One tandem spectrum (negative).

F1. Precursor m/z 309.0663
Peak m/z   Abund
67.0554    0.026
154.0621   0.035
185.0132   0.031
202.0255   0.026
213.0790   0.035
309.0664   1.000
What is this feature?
[M-H]- of C12H14N4O4S: Sulfadimethoxine, COc1cc(NS(=O)(=O)c2ccc(N)cc2)nc(OC)n1. Likely class: Benzene and substituted derivatives. Confidence 1.00.
Candidates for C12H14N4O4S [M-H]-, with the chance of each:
Sulfadimethoxine, COc1cc(NS(=O)(=O)c2ccc(N)cc2)nc(OC)n1 (1.00)
not listed (0.00)
